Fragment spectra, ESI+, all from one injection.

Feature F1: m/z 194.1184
vs (> 50 %): m/z 135.0446 [C8H7O2+ (C3H9N lost)]
s (20–50 %): m/z 107.0499 [C7H7O+ (C4H9NO lost)]
m (5–20 %): m/z 107.9597, 109.9609, 136.0485, 138.0684, 146.9441, 154.0709, 164.1060 [C10H14NO+ (CH2O lost)]
Annotation: The ion is C11H16NO2+. Elutes at 16 s.
Structure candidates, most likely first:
  (4-carboxyphenyl)methyl-trimethylazanium, C[N+](C)(C)Cc1ccc(C(=O)O)cc1 as [M]+: 0.14
  2-phenyl-2-(trimethylazaniumyl)acetate, C[N+](C)(C)C(C(=O)[O-])c1ccccc1 as [M+H]+: 0.03
  C[N+](C)(C)CC(=O)c1ccc(O)cc1 as [M]+ (in silico): 0.03
  none of these: 0.80

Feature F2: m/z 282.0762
vs (> 50 %): m/z 210.0549 [C13H8NO2+ (C3H4O2 lost)], 238.0860 [C15H12NO2+ (CO2 lost)]
s (20–50 %): m/z 182.0606 [C12H8NO+], 210.0918 [C14H12NO+ (C2O3 lost)], 282.0762 [C16H12NO4+ precursor]
m (5–20 %): m/z 183.0642, 211.0589, 211.0956, 239.0889
w (≤ 5 %): m/z 194.0593, 240.0909
Annotation: Likely formula C16H11NO4 ([M+H]+, ion C16H12NO4+). Elutes at 30 s.

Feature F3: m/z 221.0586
vs (> 50 %): m/z 108.0687 [C6H8N2+•], 185.0820 [C10H9N4+ (HCl lost)], 186.0897 [C10H10N4+•]
s (20–50 %): m/z 107.0595 [C6H7N2+]
m (5–20 %): m/z 169.0626, 170.0722 [C10H8N3+ (H2ClN lost)], 187.0917, 221.0565 [C10H10ClN4+ precursor]
w (≤ 5 %): m/z 81.0587, 109.0741, 134.0727, 146.0728, 149.0216, 159.0801, 168.0585, 172.1146
Annotation: Likely formula C10H9ClN4 ([M+H]+, ion C10H10ClN4+). Elutes at 34 s.
Structure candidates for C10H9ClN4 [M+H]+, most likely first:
  4-N-(6-chloropyridazin-3-yl)benzene-1,4-diamine, Nc1ccc(Nc2ccc(Cl)nn2)cc1: 0.29
  4-N-(5-chloropyrimidin-2-yl)benzene-1,4-diamine, Nc1ccc(Nc2ncc(Cl)cn2)cc1: 0.04
  Nc1ccc(Nc2nccc(Cl)n2)cc1 (in silico): 0.03
  none of these: 0.64

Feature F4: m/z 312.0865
vs (> 50 %): m/z 182.0601 [C12H8NO+], 210.0550 [C13H8NO2+], 254.0447 [C14H8NO4+ (C3H6O lost)]
s (20–50 %): m/z 312.0842 [C17H14NO5+ precursor]
m (5–20 %): m/z 183.0682, 211.0596, 255.0489
w (≤ 5 %): m/z 207.0698, 238.0875 [C15H12NO2+ (C2H2O3 lost)], 268.0979 [C16H14NO3+ (CO2 lost)], 272.0561 [C14H10NO5+ (C3H4 lost)]
Annotation: Level 4: C17H13NO5 | [M+H]+. Elutes at 35 s.

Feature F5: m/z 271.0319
vs (> 50 %): m/z 108.0448 [C6H6NO+], 156.0115 [C6H6NO2S+ (piece *S(=O)(=O)c1ccc(N)cc1)]
s (20–50 %): m/z 92.0501 [C6H6N+ (piece *c1ccc(N)cc1)]
m (5–20 %): m/z 109.0471, 110.0601 [C6H8NO+], 116.0279 [C3H6N3S+]
w (≤ 5 %): m/z 96.0457, 157.0150, 158.0085, 271.0339 [C9H11N4O2S2+ precursor]
Annotation: [M+H]+ of sulfamethizole (C9H10N4O2S2); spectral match. Cc1nnc(NS(=O)(=O)c2ccc(N)cc2)s1. (Benzene and substituted derivatives). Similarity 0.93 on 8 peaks. Elutes at 171 s.

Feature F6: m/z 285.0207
vs (> 50 %): m/z 108.0447 [C6H6NO+], 156.0113 [C6H6NO2S+ (piece *S(=O)(=O)c1ccc(N)cc1)]
s (20–50 %): m/z 92.0500 [C6H6N+ (piece *c1ccc(N)cc1)]
m (5–20 %): m/z 109.0477, 110.0605 [C6H8NO+], 130.0164 [C4H5ClN3+ (piece *Nc1ccc(Cl)nn1)], 157.0143
w (≤ 5 %): m/z 96.0450, 132.0139, 158.0069
Annotation: [M+H]+ of Sulfachloropyridazine (C10H9ClN4O2S); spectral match. Nc1ccc(S(=O)(=O)Nc2ccc(Cl)nn2)cc1. Class: Benzene and substituted derivatives. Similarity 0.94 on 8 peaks. Elutes at 203 s.

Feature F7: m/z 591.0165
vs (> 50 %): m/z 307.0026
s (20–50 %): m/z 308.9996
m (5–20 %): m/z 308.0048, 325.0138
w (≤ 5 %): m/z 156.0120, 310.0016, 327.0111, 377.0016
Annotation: The ion is C20H18Cl2N8NaO4S2+. Class: Benzene and substituted derivatives. Elutes at 204 s.

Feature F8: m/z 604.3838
vs (> 50 %): m/z 177.1272 [C12H17O+], 207.1014 [C12H15O3+], 263.1642 [C16H23O3+]
s (20–50 %): m/z 163.0761 [C10H11O2+], 219.1384 [C14H19O2+]
m (5–20 %): m/z 87.0449 [C4H7O2+], 164.0800, 178.1331, 208.1034, 264.1653
w (≤ 5 %): m/z 121.0638 [C8H9O+], 146.0990, 220.1438
Annotation: [M+NH4]+ of C34H50O8: Cc1cc(CCC(=O)OCCOCCOCCOC(=O)CCc2cc(C)c(O)c(C(C)(C)C)c2)cc(C(C)(C)C)c1O, or an isomer much like it. Class: Benzene and substituted derivatives. Elutes at 223 s.
Structure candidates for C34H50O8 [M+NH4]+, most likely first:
  Cc1cc(CCC(=O)OCCOCCOCCOC(=O)CCc2cc(C)c(O)c(C(C)(C)C)c2)cc(C(C)(C)C)c1O: 0.42
  none of these: 0.58

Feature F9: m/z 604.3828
vs (> 50 %): m/z 177.1272 [C12H17O+], 207.1011 [C12H15O3+], 263.1638 [C16H23O3+]
s (20–50 %): m/z 163.0731, 178.1297, 219.1378 [C14H19O2+]
m (5–20 %): m/z 87.0435 [C4H7O2+], 121.0645 [C8H9O+], 161.0558, 177.0894, 208.1028, 217.1204, 220.1408, 264.1682, 331.2128 [C17H31O6+], 475.2310 [C26H35O8+]
Annotation: [M+NH4]+ of C34H50O8: Cc1cc(CCC(=O)OCCOCCOCCOC(=O)CCc2cc(C)c(O)c(C(C)(C)C)c2)cc(C(C)(C)C)c1O, or an isomer much like it. Class: Benzene and substituted derivatives. Elutes at 256 s.
Structure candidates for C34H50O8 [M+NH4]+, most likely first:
  Cc1cc(CCC(=O)OCCOCCOCCOC(=O)CCc2cc(C)c(O)c(C(C)(C)C)c2)cc(C(C)(C)C)c1O: 0.42
  none of these: 0.58

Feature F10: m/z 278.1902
vs (> 50 %): m/z 105.0700 [C8H9+], 117.0699 [C9H9+], 191.0853 [C15H11+ (C5H13N lost)], 205.1008 [C16H13+ (C4H11N lost)], 218.1088 [C17H14+•], 233.1321 [C18H17+ (C2H7N lost)]
s (20–50 %): m/z 91.0548 [C7H7+], 129.0697 [C10H9+], 155.0855 [C12H11+], 178.0776 [C14H10+•], 179.0850 [C14H11+ (C6H13N lost)], 192.0909, 203.0851, 204.0927 [C16H12+•], 278.1900 [C20H24N+ precursor]
m (5–20 %): m/z 193.0998, 219.1121, 234.1356
Annotation: The ion is C20H24N+. Class: Dibenzocycloheptenes. Elutes at 306 s.

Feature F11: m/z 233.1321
vs (> 50 %): m/z 191.0853 [C15H11+ (C3H6 lost)], 203.0853 [C16H11+ (C2H6 lost)], 204.0927 [C16H12+•], 205.1006 [C16H13+ (C2H4 lost)], 218.1078 [C17H14+•], 233.1319 [C18H17+ precursor]
s (20–50 %): m/z 91.0546 [C7H7+], 105.0695 [C8H9+], 117.0703 [C9H9+], 155.0854 [C12H11+ (C6H6 lost)], 178.0769 [C14H10+•], 192.0906, 217.0999 [C17H13+ (CH4 lost)]
m (5–20 %): m/z 115.0544 [C9H7+], 129.0694 [C10H9+], 141.0694 [C11H9+ (C7H8 lost)], 190.0772 [C15H10+•], 219.1106
Annotation: The ion is C18H17+. Class: Dibenzocycloheptenes. Elutes at 307 s.

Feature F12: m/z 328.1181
vs (> 50 %): m/z 282.0763 [C16H12NO4+ (C2H6O lost)], 300.0870 [C16H14NO5+ (C2H4 lost)]
m (5–20 %): m/z 198.0918 [C13H12NO+], 283.0796, 301.0899
w (≤ 5 %): m/z 226.0860, 254.0788, 258.0741, 284.0790, 302.0925
Annotation: Likely formula C18H17NO5 ([M+H]+, ion C18H18NO5+). Elutes at 309 s.

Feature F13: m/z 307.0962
vs (> 50 %): m/z 121.0282 [C7H5O2+], 213.0535 [C13H9O3+ (C6H6O lost)]
s (20–50 %): m/z 157.0644 [C11H9O+]
m (5–20 %): m/z 214.0585, 307.0948 [C19H15O4+ precursor]
w (≤ 5 %): m/z 111.0423, 122.0331, 158.0654, 161.0618
Annotation: Likely formula C19H14O4 ([M+H]+, ion C19H15O4+). Class: Benzene and substituted derivatives. Elutes at 330 s.
Structure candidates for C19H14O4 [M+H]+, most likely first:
  O=C(c1ccc(O)cc1)c1ccc(O)cc1-c1ccc(O)cc1: 0.11
  [4-(4-hydroxyphenoxy)phenyl]-(4-hydroxyphenyl)methanone, O=C(c1ccc(O)cc1)c1ccc(Oc2ccc(O)cc2)cc1: 0.04
  O=C(c1ccc(O)cc1)c1ccc(O)c(-c2ccc(O)cc2)c1: 0.03
  none of these: 0.82

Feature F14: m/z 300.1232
vs (> 50 %): m/z 268.0966 [C16H14NO3+ (CH4O lost)]
m (5–20 %): m/z 184.1130 [C13H14N+], 212.1068 [C14H14NO+ (C3H4O3 lost)], 269.1003, 286.1068 [C16H16NO4+ (CH2 lost)]
w (≤ 5 %): m/z 213.1103, 270.1023, 287.1117
Annotation: Likely formula C17H17NO4 ([M+H]+, ion C17H18NO4+). Class: Coumarins and derivatives. Elutes at 339 s.
Structure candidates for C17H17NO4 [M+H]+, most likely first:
  COC(=O)c1cc2cc3c4c(c2oc1=O)CCCN4CCC3 (in silico): 0.20
  none of these: 0.80

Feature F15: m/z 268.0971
vs (> 50 %): m/z 184.1123 [C13H14N+ (C3O3 lost)], 268.0968 [C16H14NO3+ precursor]
s (20–50 %): m/z 212.1069 [C14H14NO+ (C2O2 lost)]
m (5–20 %): m/z 156.0813 [C11H10N+], 185.1145, 213.1111
w (≤ 5 %): m/z 168.0841, 240.0992
Annotation: The ion is C16H14NO3+. Class: Coumarins and derivatives. Elutes at 340 s.
Structure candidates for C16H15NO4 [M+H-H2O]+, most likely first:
  Coumarin 343, O=C(O)c1cc2cc3c4c(c2oc1=O)CCCN4CCC3: 0.30
  none of these: 0.70

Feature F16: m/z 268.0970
vs (> 50 %): m/z 184.1120 [C13H14N+ (C3O3 lost)], 212.1071 [C14H14NO+ (C2O2 lost)], 268.0967 [C16H14NO3+ precursor]
m (5–20 %): m/z 185.1154, 213.1102
w (≤ 5 %): m/z 156.0810, 196.1124, 240.1015
Annotation: The ion is C16H14NO3+. Class: Coumarins and derivatives. Possibly formed in the source. Elutes at 364 s.

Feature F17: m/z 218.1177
vs (> 50 %): m/z 162.0911 [C10H12NO+ (C3H4O lost)], 218.1177 [C13H16NO2+ precursor]
s (20–50 %): m/z 190.0870 [C11H12NO2+ (C2H4 lost)]
m (5–20 %): m/z 144.0808 [C10H10N+ (C3H6O2 lost)], 147.0661, 160.0768, 163.0950, 172.1118 [C12H14N+ (CH2O2 lost)], 188.1062 [C12H14NO+ (CH2O lost)], 189.1145 [C12H15NO+•], 190.1221 [C12H16NO+ (CO lost)], 200.1077 [C13H14NO+ (H2O lost)]
w (≤ 5 %): m/z 133.0526, 157.0867, 176.1091, 184.1092, 188.0729, 212.1102
Annotation: Likely formula C13H15NO2 ([M+H]+, ion C13H16NO2+). Elutes at 367 s.
Structure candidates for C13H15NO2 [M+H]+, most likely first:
  O=Cc1cc2c3c(c1O)CCCN3CCC2: 0.49
  O=CC1CCN2CCCc3c(O)ccc1c32: 0.05
  O=CC1(O)CCN2CCCc3cccc1c32: 0.03
  none of these: 0.43

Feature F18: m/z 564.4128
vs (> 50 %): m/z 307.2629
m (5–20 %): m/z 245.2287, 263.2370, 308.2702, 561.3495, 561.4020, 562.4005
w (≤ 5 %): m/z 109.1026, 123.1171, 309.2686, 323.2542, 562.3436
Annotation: Unknown. Elutes at 449 s.

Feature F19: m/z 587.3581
vs (> 50 %): m/z 177.1274 [C12H17O+ (piece *Cc1cc(C)c(O)c(C(C)(C)C)c1)]
s (20–50 %): m/z 207.1014 [C12H15O3+], 263.1643 [C16H23O3+ (piece *CCOC(=O)CCc1cc(C)c(O)c(C(C)(C)C)c1)]
m (5–20 %): m/z 87.0444 [C4H7O2+], 121.0650 [C8H9O+], 163.0753 [C10H11O2+], 178.1313, 217.1224, 219.1383 [C14H19O2+ (piece *C(=O)CCc1cc(C)c(O)c(C(C)(C)C)c1)], 264.1682
w (≤ 5 %): m/z 208.1055
Annotation: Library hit: CC(C)(C)c1cc(CCC(=O)OCCOCCOCCOC(=O)CCc2cc(C)c(O)c(C(C)(C)C)c2)cc(C)c1O; C34H50O8; [M+H]+. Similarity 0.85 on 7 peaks. Elutes at 466 s.

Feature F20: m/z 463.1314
vs (> 50 %): m/z 223.0633, 225.0424, 299.0616 [C16H9F2N2O2+]
s (20–50 %): m/z 300.0623
m (5–20 %): m/z 167.0543 [C6H12FO2S+], 224.0643, 226.0442, 227.0400, 281.0494, 285.0098, 301.0601, 355.0698
w (≤ 5 %): m/z 91.0583, 207.0322, 283.0292, 286.0114, 297.0830, 302.0577
Annotation: The ion is C23H22F3N2O3S+. Elutes at 496 s.

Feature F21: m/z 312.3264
vs (> 50 %): m/z 312.3265
m (5–20 %): m/z 102.0922 [C5H12NO+]
w (≤ 5 %): m/z 83.0881, 88.0765 [C4H10NO+], 100.0764 [C5H10NO+], 116.1065 [C6H14NO+], 130.1183, 144.1382 [C8H18NO+], 172.1680, 186.1845 [C11H24NO+], 200.2000 [C12H26NO+], 228.2304, 310.3230
Annotation: Likely formula C20H41NO ([M+H]+, ion C20H42NO+). Class: Fatty Acyls. Elutes at 577 s.

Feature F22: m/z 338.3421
vs (> 50 %): m/z 83.0862 [C6H11+], 97.1016 [C7H13+], 100.0759 [C5H10NO+], 107.0857 [C8H11+], 114.0913 [C6H12NO+], 121.1016 [C9H13+], 135.1166 [C10H15+], 149.1324 [C11H17+], 338.3420 [C22H44NO+ precursor]
s (20–50 %): m/z 95.0861 [C7H11+], 97.0652 [C6H9O+], 109.1013 [C8H13+], 111.0804 [C7H11O+], 125.0960 [C8H13O+], 128.1071 [C7H14NO+], 139.1113 [C9H15O+], 303.3053 [C22H39+ (H2O + NH3 lost)], 321.3155 [C22H41O+ (NH3 lost)]
Annotation: The ion is C22H44NO+. Class: Fatty Acyls. Elutes at 580 s.

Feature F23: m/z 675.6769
vs (> 50 %): m/z 338.3422 [C22H44NO+]
s (20–50 %): m/z 321.3156 [C22H41O+], 339.3456
m (5–20 %): m/z 303.3051 [C22H39+], 322.3194
w (≤ 5 %): m/z 97.1014, 111.1168, 114.0915, 128.1071, 135.1168, 142.1224, 149.1324, 156.1386, 184.1696, 212.2007, 226.2168, 304.3085, 340.3486
Annotation: The ion is C44H87N2O2+. Class: Fatty Acyls. Elutes at 580 s.

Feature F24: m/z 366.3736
vs (> 50 %): m/z 83.0861 [C6H11+], 97.1012 [C7H13+], 114.0916 [C6H12NO+], 121.1008 [C9H13+], 135.1166 [C10H15+], 149.1316 [C11H17+], 331.3352 [C24H43+ (H2O + NH3 lost)], 349.3452 [C24H45O+ (NH3 lost)], 366.3729 [C24H48NO+ precursor]
s (20–50 %): m/z 93.0701 [C7H9+], 95.0862 [C7H11+], 100.0761 [C5H10NO+], 107.0852 [C8H11+], 109.1016 [C8H13+], 111.0804 [C7H11O+], 125.0951 [C8H13O+], 128.1065 [C7H14NO+], 142.1227 [C8H16NO+]
Annotation: The ion is C24H48NO+. Class: Fatty Acyls. Elutes at 617 s.

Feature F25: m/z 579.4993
vs (> 50 %): m/z 245.2261 [C18H29+], 263.2359 [C18H31O+]
s (20–50 %): m/z 97.1010 [C7H13+], 111.1175 [C8H15+], 133.1016 [C10H13+], 135.1171 [C10H15+], 147.1144, 151.1134, 161.1322 [C12H17+], 165.1276 [C11H17O+], 175.1503, 179.1436 [C12H19O+], 207.1719, 579.4942 [C36H67O5+ precursor]
m (5–20 %): m/z 109.1011 [C8H13+], 149.1317 [C11H17+], 189.1629 [C14H21+], 264.2409
Annotation: Tentative composition C36H67O5+. Elutes at 618 s.
Structure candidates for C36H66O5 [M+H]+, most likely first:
  CCCCCCC(O)CC=CCCCCCCCC(=O)OC(CC=CCCCCCCCC(=O)O)CCCCCC: 0.16
  CCCCCCC(O)CC=CCCCCCCCC(=O)OC(=O)CCCCCCCC=CCC(O)CCCCCC: 0.07
  CCCCCCC(CC=CCCCCCCCC(=O)O)OC(CC=CCCCCCCCC(=O)O)CCCCCC: 0.05
  10-[(Z)-10-hydroxyoctadec-12-enoyl]oxyoctadec-12-enoic acid, CCCCCC=CCC(O)CCCCCCCCC(=O)OC(CC=CCCCCC)CCCCCCCCC(=O)O: 0.03
  none of these: 0.69

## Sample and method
Instrument: maXis
Preparation in this study: Standard ethanol extraction; C18 reversed-phase UHPLC, Bruker maXis Impact QTOF, positive polarity LC-MS/MS.
Study design: Untargeted metabolomics survey of fermented liquids, beverages and infant formulas from the Global FoodOmics project, extracted with ethanol. The runs cover many different food types with no treatment design; blanks and standard mixes are included.
Method: C18 RP-UHPLC, positive polarity, maXis Impact
Run type: standard
Material: standard mix
Title: GFOP - Food - Plate18 fermentedLQ
Accession: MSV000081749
